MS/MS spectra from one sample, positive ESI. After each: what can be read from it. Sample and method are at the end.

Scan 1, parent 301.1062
81.070; 5 = C6H9+,
95.086; 5 = C7H11+,
105.070; 6 = C8H9+ (loss of C9H8O5),
107.086; 5 = C8H11+ (loss of C9H6O5),
109.101; 4,
131.085; 6 = C10H11+ (loss of C7H6O5),
145.064; 9 = C10H9O+ (loss of C7H8O4),
145.101; 6 = C11H13+ (loss of C6H4O5),
147.080; 4 = C10H11O+ (loss of C7H6O4),
163.112; 5,
181.085; 4 = C10H13O3+ (loss of C7H4O2),
183.117; 4 = C14H15+ (loss of C3H2O5),
195.117; 4 = C15H15+ (loss of C2H2O5),
201.127; 6 = C14H17O+ (loss of C3O4),
209.081; 4 = C11H13O4+ (loss of C6H4O),
209.132; 6,
213.091; 28 = C14H13O2+ (loss of C3H4O3),
213.127; 4 = C15H17O+ (loss of C2O4),
219.137; 12,
221.117; 7,
225.128; 5,
241.085; 22 = C15H13O3+ (loss of C2H4O2),
249.148; 5,
255.138; 5,
265.160; 5,
283.095; 21 = C17H15O4+ (loss of H2O),
283.171; 7,
301.106; 100 = precursor
-> Best ion formula, uncertain: C17H17O5+. RT 486 s.

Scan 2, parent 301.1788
59.050; 10 = C3H7O+,
81.071; 4,
85.065; 36 = C5H9O+,
93.070; 3,
95.086; 5 = C7H11+,
107.086; 4,
109.102; 4 = C8H13+ (loss of C11H12O3),
131.086; 4,
145.101; 3,
155.086; 4,
195.117; 4,
199.112; 4 = C14H15O+ (loss of C5H10O2),
203.143; 3,
207.118; 4 = C16H15+ (loss of C3H10O3),
213.091; 4 = C14H13O2+ (loss of C5H12O),
219.136; 5,
221.153; 5 = C14H21O2+ (loss of C5H4O),
225.127; 45 = C16H17O+ (loss of C3H8O2),
226.130; 5,
237.164; 4,
255.138; 4,
255.173; 6 = C18H23O+ (loss of CH2O2),
265.159; 34 = C19H21O+ (loss of 2 H2O),
282.278; 7,
283.168; 100 = C19H23O2+ (loss of H2O),
283.283; 3,
284.172; 16,
301.180; 10 = precursor
-> Ion formula C19H25O3+; adduct and structure open. RT 496 s.

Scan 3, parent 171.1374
55.055; 25 = C4H7+ (loss of C6H12O2),
67.055; 10 = C5H7+ (loss of C5H12O2),
69.070; 100 = C5H9+ (loss of C5H10O2),
72.045; 59,
79.055; 10 = C6H7+ (loss of C4H12O2),
81.070; 18 = C6H9+ (loss of C4H10O2),
83.050; 9 = C5H7O+ (loss of C5H12O),
83.086; 40 = C6H11+ (loss of C4H8O2),
89.071; 95,
89.940; 7,
93.070; 42 = C7H9+ (loss of C3H10O2),
95.086; 25 = C7H11+ (loss of C3H8O2),
97.065; 17 = C6H9O+ (loss of C4H10O),
97.101; 21 = C7H13+ (loss of C3H6O2),
99.044; 6 = C5H7O2+ (loss of C5H12),
107.086; 49 = C8H11+ (loss of C2H8O2),
109.101; 96 = C8H13+ (loss of C2H6O2),
111.080; 34 = C7H11O+ (loss of C3H8O),
125.060; 6,
125.096; 65 = C8H13O+ (loss of C2H6O),
128.062; 8,
130.008; 10,
130.966; 38,
135.116; 47 = C10H15+ (loss of 2 H2O),
143.086; 21,
148.976; 8,
153.091; 39,
153.127; 56 = C10H17O+ (loss of H2O)
-> Ion formula C10H19O2+; adduct and structure open. RT 494 s.

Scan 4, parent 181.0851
55.055; 21 = C4H7+ (loss of C6H6O3),
56.965; 8,
57.070; 22 = C4H9+ (loss of C6H4O3),
59.050; 6 = C3H7O+ (loss of C7H6O2),
79.055; 15 = C6H7+ (loss of C4H6O3),
81.070; 9 = C6H9+ (loss of C4H4O3),
83.086; 7 = C6H11+ (loss of C4H2O3),
89.060; 100 = C4H9O2+ (loss of C6H4O),
93.070; 24 = C7H9+ (loss of C3H4O3),
95.086; 16 = C7H11+ (loss of C3H2O3),
98.961; 6,
105.034; 17 = C7H5O+ (loss of C3H8O2),
107.070; 34,
107.086; 27 = C8H11+ (loss of C2H2O3),
117.070; 19 = C9H9+ (loss of CH2O2 + H2O),
121.101; 49,
123.044; 6 = C7H7O2+ (loss of C3H6O),
123.080; 22 = C8H11O+ (loss of C2H2O2),
125.023; 38 = C6H5O3+ (loss of C4H8),
135.080; 47 = C9H11O+ (loss of CH2O2),
135.117; 19,
139.075; 6 = C8H11O2+ (loss of C2H2O),
163.039; 18,
163.075; 18 = C10H11O2+ (loss of H2O),
163.112; 24,
163.133; 27,
163.147; 7,
181.086; 28 = precursor
-> Ion formula C10H13O3+; adduct and structure open. RT 499 s.

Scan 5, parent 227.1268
69.071; 9 = C5H9+ (loss of C7H10O4),
79.055; 20 = C6H7+ (loss of C6H12O4),
81.070; 21 = C6H9+ (loss of C6H10O4),
93.071; 32 = C7H9+ (loss of C5H10O4),
95.086; 23 = C7H11+ (loss of C5H8O4),
97.065; 9 = C6H9O+ (loss of C6H10O3),
105.070; 16 = C8H9+ (loss of C4H10O4),
107.086; 40 = C8H11+ (loss of C4H8O4),
109.101; 33 = C8H13+ (loss of C4H6O4),
114.091; 33,
121.101; 89 = C9H13+ (loss of C3H6O4),
123.081; 26 = C8H11O+ (loss of C4H8O3),
131.085; 26 = C10H11+ (loss of C2H8O4),
133.102; 10 = C10H13+ (loss of C2H6O4),
135.081; 13 = C9H11O+ (loss of C3H8O3),
135.117; 36 = C10H15+ (loss of C2H4O4),
141.091; 10 = C8H13O2+ (loss of C4H6O2),
145.101; 34 = C11H13+ (loss of CH6O4),
149.059; 19 = C9H9O2+ (loss of C3H10O2),
149.096; 10 = C10H13O+ (loss of C2H6O3),
149.132; 18 = C11H17+ (loss of CH2O4),
163.111; 62 = C11H15O+ (loss of CH2O2 + H2O),
163.940; 45,
167.107; 9 = C10H15O2+ (loss of C2H4O2),
171.080; 8,
181.122; 100 = C11H17O2+ (loss of CH2O2),
191.106; 66 = C12H15O2+ (loss of 2 H2O),
209.116; 10 = C12H17O3+ (loss of H2O)
-> C12H19O4+; most likely C12H18O4 as [M+H]+. No structure assigned. RT 493 s.

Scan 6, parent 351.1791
81.070; 22 = C6H9+,
95.086; 22 = C7H11+,
107.085; 23 = C8H11+,
109.101; 25 = C8H13+,
145.101; 18 = C11H13+,
175.112; 15 = C12H15O+ (loss of C7H12O5),
209.117; 20 = C12H17O3+ (loss of C7H10O3),
215.107; 19 = C14H15O2+ (loss of C5H12O4),
241.157; 70 = C17H21O+ (loss of C2H6O5),
241.195; 18,
245.116; 33,
251.179; 19,
257.189; 22,
259.169; 32 = C17H23O2+ (loss of C2H4O4),
269.154; 38 = C18H21O2+ (loss of CH6O4),
269.190; 63,
286.188; 21,
287.164; 100 = C18H23O3+ (loss of CH2O2 + H2O),
287.200; 38,
303.194; 49,
304.199; 16,
305.174; 17 = C18H25O4+ (loss of CH2O2),
315.157; 28 = C19H23O4+ (loss of 2 H2O),
315.195; 53,
332.192; 15,
333.168; 30 = C19H25O5+ (loss of H2O),
333.205; 45,
351.177; 15 = precursor
-> C19H27O6+; most likely C19H26O6 as [M+H]+. No structure assigned. RT 488 s.
Structure candidates for C19H26O6 [M+H]+, most likely first: gibberellin A2, CC1(O)CC23CC1CCC2C12CCC(O)C(C)(C(=O)O1)C2C3C(=O)O, p=0.32; CC12CCCC3(OC1=O)C2C(C(=O)O)C12CC(CCC13)C(O)(CO)C2, p=0.13; CC1CC23CC1(O)CCC2C12CCC(O)C(C)(C(=O)O1)C2C3C(=O)O, p=0.05; other, p=0.50

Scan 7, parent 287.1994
69.070; 88 = C5H9+,
81.070; 29 = C6H9+,
85.065; 29 = C5H9O+,
95.086; 37 = C7H11+ (loss of C12H16O2),
105.070; 23 = C8H9+ (loss of C11H18O2),
107.086; 35 = C8H11+ (loss of C11H16O2),
109.101; 26 = C8H13+ (loss of C11H14O2),
111.117; 79 = C8H15+ (loss of C11H12O2),
119.086; 90 = C9H11+ (loss of C10H16O2),
131.085; 43 = C10H11+ (loss of C9H16O2),
133.101; 28 = C10H13+ (loss of C9H14O2),
135.080; 29 = C9H11O+ (loss of C10H16O),
145.101; 28 = C11H13+ (loss of C8H14O2),
147.117; 31 = C11H15+ (loss of C8H12O2),
187.111; 24 = C13H15O+ (loss of C6H12O),
195.116; 50,
199.148; 24 = C15H19+ (loss of C4H8O2),
205.123; 24 = C13H17O2+ (loss of C6H10),
207.138; 28 = C13H19O2+ (loss of C6H8),
211.148; 27 = C16H19+ (loss of C3H8O2),
225.128; 40 = C16H17O+ (loss of C3H10O),
235.133; 24,
241.158; 68 = C17H21O+ (loss of C2H6O),
241.195; 36 = C18H25+ (loss of CH2O2),
251.180; 32 = C19H23+ (loss of 2 H2O),
269.154; 76,
269.188; 55,
287.200; 100 = precursor
-> Ion formula C19H27O2+; adduct and structure open. RT 493 s.

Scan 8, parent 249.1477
81.070; 12 = C6H9+ (loss of C9H12O3),
93.070; 12 = C7H9+ (loss of C8H12O3),
95.086; 10 = C7H11+ (loss of C8H10O3),
97.065; 12 = C6H9O+ (loss of C9H12O2),
107.086; 22 = C8H11+ (loss of C7H10O3),
109.101; 13 = C8H13+ (loss of C7H8O3),
114.091; 28,
118.078; 34 = C9H10+•,
119.086; 23 = C9H11+ (loss of C6H10O3),
145.065; 30 = C10H9O+ (loss of C5H12O2),
147.080; 21 = C10H11O+ (loss of C5H10O2),
147.117; 21 = C11H15+ (loss of C4H6O3),
151.075; 27 = C9H11O2+ (loss of C6H10O),
157.100; 22 = C12H13+ (loss of C3H8O3),
159.116; 22 = C12H15+ (loss of C3H6O3),
160.124; 10 = C12H16+•,
161.096; 100 = C11H13O+ (loss of C4H8O2),
175.075; 13 = C11H11O2+ (loss of C4H10O),
175.111; 11 = C12H15O+ (loss of C3H6O2),
185.133; 13 = C14H17+ (loss of CH2O2 + H2O),
189.054; 48,
203.070; 12,
203.106; 22 = C13H15O2+ (loss of C2H6O),
203.143; 38 = C14H19O+ (loss of CH2O2),
231.065; 21,
231.101; 37,
231.137; 45,
249.147; 41 = precursor
-> Ion formula C15H21O3+; adduct and structure open. RT 488 s.

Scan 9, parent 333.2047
60.045; 24,
95.086; 15 = C7H11+,
107.086; 13 = C8H11+,
109.101; 10 = C8H13+,
130.065; 17,
145.101; 10 = C11H13+ (loss of C9H16O4),
147.080; 14 = C10H11O+ (loss of C10H18O3),
157.101; 17 = C12H13+ (loss of C8H16O4),
169.101; 9 = C13H13+ (loss of C7H16O4),
195.117; 24,
199.148; 13 = C15H19+ (loss of C5H10O4),
211.148; 18 = C16H19+ (loss of C4H10O4),
213.127; 16 = C15H17O+ (loss of C5H12O3),
215.142; 15 = C15H19O+ (loss of C5H10O3),
227.143; 12 = C16H19O+ (loss of C4H10O3),
229.159; 13 = C16H21O+ (loss of C4H8O3),
231.137; 35 = C15H19O2+ (loss of C5H10O2),
245.154; 10 = C16H21O2+ (loss of C4H8O2),
247.169; 44 = C16H23O2+ (loss of C4H6O2),
251.179; 51 = C19H23+ (loss of CH6O4),
269.189; 71 = C19H25O+ (loss of CH2O2 + H2O),
277.143; 22 = C16H21O4+ (loss of C4H8),
287.163; 12 = C18H23O3+ (loss of C2H6O),
287.199; 67 = C19H27O2+ (loss of CH2O2),
297.183; 18,
315.194; 100 = C20H27O3+ (loss of H2O),
316.199; 12,
333.204; 73 = precursor
-> Ion formula C20H29O4+; adduct and structure open. RT 494 s.

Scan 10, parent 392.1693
114.091; 2,
125.096; 1,
129.070; 5 = C10H9+,
137.059; 100 = C8H9O2+,
137.095; 2,
138.063; 4,
143.049; 2 = C10H7O+,
145.065; 1 = C10H9O+,
149.023; 32,
149.060; 4 = C9H9O2+,
150.027; 2,
157.065; 8 = C11H9O+,
163.075; 4 = C10H11O2+,
165.054; 1,
167.070; 2,
174.067; 4,
175.075; 15 = C11H11O2+,
187.075; 2 = C12H11O2+,
189.090; 30 = C12H13O2+,
190.094; 2,
233.080; 17 = C13H13O4+ (loss of C7H13NO3),
251.106; 2 = C17H15O2+ (loss of C3H11NO5),
279.100; 4 = C18H15O3+ (loss of C2H11NO4),
299.127; 2,
303.158; 1,
311.127; 14 = C19H19O4+ (loss of CH7NO3),
312.131; 2,
329.137; 2 = C19H21O5+ (loss of CH5NO2)
-> C20H22O7, [M+NH4]+: Nortrachelogenin or an isomer (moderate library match). COc1cc(CC2COC(=O)C2(O)Cc2ccc(O)c(OC)c2)ccc1O. RT 497 s.

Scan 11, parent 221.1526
81.070; 24 = C6H9+ (loss of C8H12O2),
87.044; 24 = C4H7O2+ (loss of C10H14),
93.070; 20 = C7H9+ (loss of C7H12O2),
95.086; 43 = C7H11+ (loss of C7H10O2),
105.070; 33 = C8H9+ (loss of C6H12O2),
107.049; 77 = C7H7O+ (loss of C7H14O),
107.086; 36 = C8H11+ (loss of C6H10O2),
109.101; 64 = C8H13+ (loss of C6H8O2),
111.080; 17 = C7H11O+ (loss of C7H10O),
119.085; 32 = C9H11+ (loss of C5H10O2),
121.064; 42 = C8H9O+ (loss of C6H12O),
133.064; 29 = C9H9O+ (loss of C5H12O),
133.101; 34 = C10H13+ (loss of C4H8O2),
135.080; 25 = C9H11O+ (loss of C5H10O),
147.080; 100 = C10H11O+ (loss of C4H10O),
147.117; 33 = C11H15+ (loss of C3H6O2),
149.023; 19,
157.101; 19 = C12H13+ (loss of C2H8O2),
161.096; 40 = C11H13O+ (loss of C3H8O),
161.132; 59 = C12H17+ (loss of C2H4O2),
163.111; 18 = C11H15O+ (loss of C3H6O),
175.075; 11,
175.112; 43 = C12H15O+ (loss of C2H6O),
175.147; 38 = C13H19+ (loss of CH2O2),
185.132; 35 = C14H17+ (loss of 2 H2O),
203.070; 18,
203.143; 89 = C14H19O+ (loss of H2O),
221.153; 78 = precursor
-> Ion formula C14H21O2+; adduct and structure open. RT 487 s.

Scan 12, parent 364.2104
107.086; 4,
145.065; 3,
159.080; 5 = C11H11O+,
161.060; 4,
201.091; 66 = C13H13O2+ (loss of C7H17NO3),
202.094; 6,
213.091; 3,
213.127; 4,
219.102; 4 = C13H15O3+ (loss of C7H15NO2),
227.107; 3,
241.157; 6 = C17H21O+ (loss of C3H9NO4),
243.174; 3,
253.159; 3,
255.174; 5 = C18H23O+ (loss of C2H7NO4),
257.153; 3,
265.158; 5 = C19H21O+ (loss of CH9NO4),
283.168; 26 = C19H23O2+ (loss of CH7NO3),
289.179; 3,
299.164; 4,
300.167; 3,
301.179; 7 = C19H25O3+ (loss of CH5NO2),
311.163; 4,
317.173; 7 = C19H25O4+ (loss of CH5NO),
329.173; 100 = C20H25O4+ (loss of H2O + NH3),
330.176; 15,
345.168; 3,
347.184; 19 = C20H27O5+ (loss of NH3),
348.187; 4
-> C20H30NO5+; most likely C20H26O5 as [M+NH4]+. No structure assigned. Likely class: Prenol lipids. RT 495 s.
Structure candidates for C20H26O5 [M+NH4]+, most likely first: CC(CO)c1ccc2c(c1)C(=O)CC1C(C)(C(=O)O)CCC(O)C21C, p=0.10; CC(O)(CO)c1ccc2c(c1)C(=O)CC1C(C)(C(=O)O)CCCC21C, p=0.06; other, p=0.84

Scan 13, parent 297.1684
81.070; 7 = C6H9+,
93.070; 5 = C7H9+,
95.086; 5 = C7H11+,
105.070; 7 = C8H9+ (loss of C8H16O5),
109.065; 4 = C7H9O+ (loss of C9H16O4),
119.086; 5 = C9H11+ (loss of C7H14O5),
121.101; 9 = C9H13+ (loss of C7H12O5),
131.085; 3,
145.101; 6 = C11H13+ (loss of C5H12O5),
149.023; 8 = C8H5O3+ (loss of C8H20O2),
157.100; 4,
173.132; 4 = C13H17+ (loss of C3H8O5),
195.117; 3,
197.131; 13 = C15H17+ (loss of CH8O5),
215.143; 24 = C15H19O+ (loss of CH6O4),
217.123; 4 = C14H17O2+ (loss of C2H8O3),
221.133; 3,
232.141; 5,
233.116; 5 = C14H17O3+ (loss of C2H8O2),
233.153; 100 = C15H21O2+ (loss of CH2O2 + H2O),
234.156; 9,
243.138; 8 = C16H19O2+ (loss of 3 H2O),
251.163; 5,
251.181; 6,
261.112; 3,
261.148; 7 = C16H21O3+ (loss of 2 H2O),
263.128; 6 = C15H19O4+ (loss of CH6O),
280.263; 10
-> C16H25O5+; most likely C16H24O5 as [M+H]+. No structure assigned. RT 495 s.

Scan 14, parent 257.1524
81.070; 22 = C6H9+ (loss of C11H12O2),
95.086; 33 = C7H11+ (loss of C10H10O2),
105.034; 24 = C7H5O+ (loss of C10H16O),
119.085; 21 = C9H11+ (loss of C8H10O2),
129.070; 36 = C10H9+ (loss of C7H12O2),
131.085; 44 = C10H11+ (loss of C7H10O2),
133.101; 23 = C10H13+ (loss of C7H8O2),
147.116; 27 = C11H15+ (loss of C6H6O2),
155.085; 26 = C12H11+ (loss of C5H10O2),
157.100; 73 = C12H13+ (loss of C5H8O2),
163.075; 37 = C10H11O2+ (loss of C7H10),
169.101; 29 = C13H13+ (loss of C4H8O2),
175.112; 25 = C12H15O+ (loss of C5H6O),
175.148; 24 = C13H19+ (loss of C4H2O2),
177.055; 14,
179.107; 14 = C11H15O2+ (loss of C6H6),
183.116; 23 = C14H15+ (loss of C3H6O2),
185.132; 49 = C14H17+ (loss of C3H4O2),
193.122; 33 = C12H17O2+ (loss of C5H4),
193.159; 15,
197.131; 65 = C15H17+ (loss of C2H4O2),
211.111; 23 = C15H15O+ (loss of C2H6O),
211.148; 90 = C16H19+ (loss of CH2O2),
221.115; 13,
221.134; 12,
221.153; 35,
239.143; 66 = C17H19O+ (loss of H2O),
257.153; 100 = precursor
-> Ion formula C17H21O2+; adduct and structure open. RT 487 s.

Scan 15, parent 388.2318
81.070; 4 = C6H9+,
95.086; 2,
107.086; 31 = C8H11+,
109.101; 2,
111.044; 2,
113.097; 4 = C7H13O+,
121.101; 5 = C9H13+,
125.096; 2,
129.054; 2,
141.091; 10 = C8H13O2+,
149.096; 9 = C10H13O+,
167.106; 99 = C10H15O2+,
168.110; 9,
181.123; 4,
201.090; 11 = C13H13O2+ (loss of C6H21NO5),
223.063; 4,
237.113; 5,
245.190; 2,
261.185; 11 = C17H25O2+ (loss of C2H9NO5),
271.170; 6 = C18H23O2+ (loss of CH11NO5),
289.179; 36 = C18H25O3+ (loss of CH9NO4),
290.184; 4,
291.194; 19,
307.189; 100 = C18H27O4+ (loss of CH7NO3),
308.192; 13,
317.175; 4 = C19H25O4+ (loss of H9NO3),
329.172; 9,
335.184; 19 = C19H27O5+ (loss of 2 H2O + NH3)
-> C19H34NO7+; most likely C19H30O7 as [M+NH4]+. No structure assigned. RT 496 s.

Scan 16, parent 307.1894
81.070; 22 = C6H9+,
95.086; 24 = C7H11+,
107.086; 23 = C8H11+,
123.081; 17 = C8H11O+ (loss of C10H16O3),
131.085; 20 = C10H11+ (loss of C8H16O4),
133.102; 22 = C10H13+ (loss of C8H14O4),
147.081; 15 = C10H11O+ (loss of C8H16O3),
149.096; 15 = C10H13O+ (loss of C8H14O3),
157.101; 15 = C12H13+ (loss of C6H14O4),
159.081; 13 = C11H11O+ (loss of C7H16O3),
159.117; 16 = C12H15+ (loss of C6H12O4),
167.107; 16 = C10H15O2+ (loss of C8H12O2),
173.133; 15 = C13H17+ (loss of C5H10O4),
197.131; 36,
215.143; 69 = C15H19O+ (loss of C3H8O3),
217.157; 43,
225.128; 14 = C16H17O+ (loss of C2H10O3),
227.107; 20 = C15H15O2+ (loss of C3H12O2),
243.137; 38 = C16H19O2+ (loss of C2H8O2),
243.173; 19 = C17H23O+ (loss of CH2O2 + H2O),
255.137; 100 = C17H19O2+ (loss of CH8O2),
261.149; 25 = C16H21O3+ (loss of C2H6O),
261.184; 27 = C17H25O2+ (loss of CH2O2),
271.170; 18 = C18H23O2+ (loss of 2 H2O),
273.148; 75 = C17H21O3+ (loss of CH6O),
289.179; 50 = C18H25O3+ (loss of H2O),
291.121; 59,
307.190; 29 = precursor
-> Ion formula C18H27O4+; adduct and structure open. RT 495 s.

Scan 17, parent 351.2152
93.070; 18 = C7H9+,
95.086; 27 = C7H11+,
107.086; 20 = C8H11+,
109.101; 21 = C8H13+,
121.101; 17 = C9H13+,
159.117; 15 = C12H15+ (loss of C8H16O5),
175.112; 16 = C12H15O+ (loss of C8H16O4),
211.148; 19,
227.179; 15 = C17H23+ (loss of C3H8O5),
241.158; 55 = C17H21O+ (loss of C3H10O4),
241.195; 16 = C18H25+ (loss of C2H6O5),
243.174; 16 = C17H23O+ (loss of C3H8O4),
251.179; 27 = C19H23+ (loss of CH8O5),
257.190; 44 = C18H25O+ (loss of C2H6O4),
259.169; 22 = C17H23O2+ (loss of C3H8O3),
269.154; 42 = C18H21O2+ (loss of C2H10O3),
269.190; 89 = C19H25O+ (loss of CH6O4),
277.179; 15 = C17H25O3+ (loss of C3H6O2),
287.164; 77 = C18H23O3+ (loss of C2H8O2),
287.200; 48 = C19H27O2+ (loss of CH2O2 + H2O),
297.185; 15 = C20H25O2+ (loss of 3 H2O),
303.194; 100 = C19H27O3+ (loss of CH4O2),
304.198; 20,
315.158; 22,
315.195; 61 = C20H27O3+ (loss of 2 H2O),
333.168; 29,
333.205; 54 = C20H29O4+ (loss of H2O),
351.213; 39 = precursor
-> C20H31O5+; most likely C20H30O5 as [M+H]+. No structure assigned. RT 488 s.

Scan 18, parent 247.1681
67.055; 11 = C5H7+ (loss of C11H16O2),
81.070; 14 = C6H9+ (loss of C10H14O2),
93.070; 7 = C7H9+ (loss of C9H14O2),
95.086; 29 = C7H11+ (loss of C9H12O2),
105.070; 14 = C8H9+ (loss of C8H14O2),
107.086; 16 = C8H11+ (loss of C8H12O2),
109.101; 22 = C8H13+ (loss of C8H10O2),
119.086; 13 = C9H11+ (loss of C7H12O2),
121.101; 7 = C9H13+ (loss of C7H10O2),
131.086; 17 = C10H11+ (loss of C6H12O2),
133.101; 12 = C10H13+ (loss of C6H10O2),
145.101; 14 = C11H13+ (loss of C5H10O2),
147.080; 8 = C10H11O+ (loss of C6H12O),
149.060; 8 = C9H9O2+ (loss of C7H14),
159.116; 21 = C12H15+ (loss of C4H8O2),
173.060; 14,
173.096; 13 = C12H13O+ (loss of C4H10O),
173.133; 13 = C13H17+ (loss of C3H6O2),
177.128; 11 = C12H17O+ (loss of C4H6O),
186.030; 26,
187.148; 14 = C14H19+ (loss of C2H4O2),
201.128; 14 = C14H17O+ (loss of C2H6O),
201.163; 49 = C15H21+ (loss of CH2O2),
219.175; 15 = C15H23O+ (loss of CO),
229.049; 33,
229.122; 12,
229.158; 62 = C16H21O+ (loss of H2O),
247.169; 100 = precursor
-> Ion formula C16H23O2+; adduct and structure open. RT 495 s.

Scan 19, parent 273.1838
81.070; 9 = C6H9+ (loss of C12H16O2),
93.070; 10 = C7H9+ (loss of C11H16O2),
95.086; 13 = C7H11+ (loss of C11H14O2),
97.101; 10 = C7H13+ (loss of C11H12O2),
107.085; 11 = C8H11+ (loss of C10H14O2),
109.101; 9 = C8H13+ (loss of C10H12O2),
125.096; 14 = C8H13O+ (loss of C10H12O),
129.070; 9 = C10H9+ (loss of C8H16O2),
131.085; 31 = C10H11+ (loss of C8H14O2),
133.101; 9 = C10H13+ (loss of C8H12O2),
135.080; 9 = C9H11O+ (loss of C9H14O),
143.085; 9 = C11H11+ (loss of C7H14O2),
145.101; 10 = C11H13+ (loss of C7H12O2),
153.091; 11 = C9H13O2+ (loss of C9H12),
157.101; 31 = C12H13+ (loss of C6H12O2),
169.064; 8,
171.116; 21 = C13H15+ (loss of C5H10O2),
185.132; 100 = C14H17+ (loss of C4H8O2),
186.135; 8,
191.142; 9 = C13H19O+ (loss of C5H6O),
197.095; 9,
209.153; 13 = C13H21O2+ (loss of C5H4),
219.137; 7 = C14H19O2+ (loss of C4H6),
227.144; 27 = C16H19O+ (loss of C2H6O),
227.179; 83 = C17H23+ (loss of CH2O2),
228.182; 9,
255.137; 19,
273.184; 10 = precursor
-> Ion formula C18H25O2+; adduct and structure open. RT 500 s.

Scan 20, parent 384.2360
59.050; 14 = C3H7O+,
81.070; 13 = C6H9+,
107.086; 22 = C8H11+,
119.085; 12 = C9H11+,
159.116; 13 = C12H15+,
167.106; 35 = C10H15O2+,
197.132; 11 = C15H17+ (loss of C5H17NO6),
215.143; 11,
225.128; 19,
225.164; 14 = C17H21+ (loss of C3H13NO6),
227.143; 22,
239.179; 21 = C18H23+ (loss of C2H11NO6),
241.194; 13 = C18H25+ (loss of C2H9NO6),
243.138; 11,
243.174; 16 = C17H23O+ (loss of C3H11NO5),
245.154; 18,
257.188; 39,
267.174; 55 = C19H23O+ (loss of CH11NO5),
285.149; 18 = C18H21O3+ (loss of C2H13NO3),
285.184; 100 = C19H25O2+ (loss of CH9NO4),
286.188; 14,
291.159; 30 = C17H23O4+ (loss of C3H11NO2),
303.159; 24 = C18H23O4+ (loss of C2H11NO2),
303.195; 45 = C19H27O3+ (loss of CH7NO3),
313.178; 34 = C20H25O3+ (loss of H9NO3),
321.168; 12,
331.188; 54,
349.201; 18 = C20H29O5+ (loss of H2O + NH3)
-> C20H34NO6+; most likely C20H30O6 as [M+NH4]+. No structure assigned. RT 492 s.

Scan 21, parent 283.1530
81.070; 15 = C6H9+,
85.065; 50 = C5H9O+ (loss of C10H14O4),
95.086; 23 = C7H11+ (loss of C8H12O5),
105.070; 17 = C8H9+ (loss of C7H14O5),
107.086; 19 = C8H11+ (loss of C7H12O5),
109.102; 13 = C8H13+ (loss of C7H10O5),
111.044; 14 = C6H7O2+ (loss of C9H16O3),
131.086; 14 = C10H11+ (loss of C5H12O5),
159.117; 18 = C12H15+ (loss of C3H8O5),
173.133; 17 = C13H17+ (loss of C2H6O5),
181.086; 31 = C10H13O3+ (loss of C5H10O2),
183.117; 17 = C14H15+ (loss of CH8O5),
189.054; 35,
201.127; 24 = C14H17O+ (loss of CH6O4),
201.164; 15,
209.080; 15 = C11H13O4+ (loss of C4H10O),
219.137; 100 = C14H19O2+ (loss of CH2O2 + H2O),
220.141; 16,
225.127; 30,
229.049; 29,
230.054; 15,
237.148; 21 = C14H21O3+ (loss of CH2O2),
247.060; 40,
247.133; 16 = C15H19O3+ (loss of 2 H2O),
247.169; 21,
249.076; 14,
265.141; 14,
265.160; 19
-> C15H23O5+; most likely C15H22O5 as [M+H]+. No structure assigned. RT 496 s.
Structure candidates for C15H22O5 [M+H]+, most likely first: artemisinin, CC1CCC2C(C)C(=O)OC3OC4(C)CCC1C32OO4, p=0.14; CC1CCC2C(C)C(=O)OC3OC4CC1C32OC4(C)O, p=0.05; other, p=0.81

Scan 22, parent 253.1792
59.050; 25 = C3H7O+ (loss of C12H18O2),
81.070; 34 = C6H9+ (loss of C9H16O3),
93.070; 16 = C7H9+ (loss of C8H16O3),
95.086; 30 = C7H11+ (loss of C8H14O3),
105.070; 19 = C8H9+ (loss of C7H16O3),
107.086; 24 = C8H11+ (loss of C7H14O3),
109.101; 14 = C8H13+ (loss of C7H12O3),
119.086; 34 = C9H11+ (loss of C6H14O3),
121.101; 25 = C9H13+ (loss of C6H12O3),
133.101; 37 = C10H13+ (loss of C5H12O3),
135.117; 41 = C10H15+ (loss of C5H10O3),
147.080; 38,
147.116; 27 = C11H15+ (loss of C4H10O3),
149.132; 20 = C11H17+ (loss of C4H8O3),
155.086; 16,
159.117; 28 = C12H15+ (loss of C3H10O3),
161.096; 15,
175.112; 15 = C12H15O+ (loss of C3H10O2),
175.148; 77 = C13H19+ (loss of C2H6O3),
177.127; 51 = C12H17O+ (loss of C3H8O2),
179.107; 22 = C11H15O2+ (loss of C4H10O),
189.127; 17 = C13H17O+ (loss of C2H8O2),
189.164; 19,
195.138; 100,
207.137; 21,
211.148; 14,
217.158; 33 = C15H21O+ (loss of 2 H2O),
235.169; 77 = C15H23O2+ (loss of H2O)
-> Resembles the [M+H-H2O]+ spectrum of 5-hydroxyculmorin (CC1(C)C(O)CCC2(C)C3C(O)CC2(C)C(O)C31, m/z 237.1849); the precursor differs by +O. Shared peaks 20, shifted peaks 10. Ion formula C15H25O3+. The formula is firmer than the structure. RT 496 s.

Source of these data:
The study covers: Bacteria, Fungi
MS platform: Q Exactive Plus
Sample: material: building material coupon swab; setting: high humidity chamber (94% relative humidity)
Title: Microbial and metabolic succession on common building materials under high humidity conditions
Keywords: metabolomics, built environment
MassIVE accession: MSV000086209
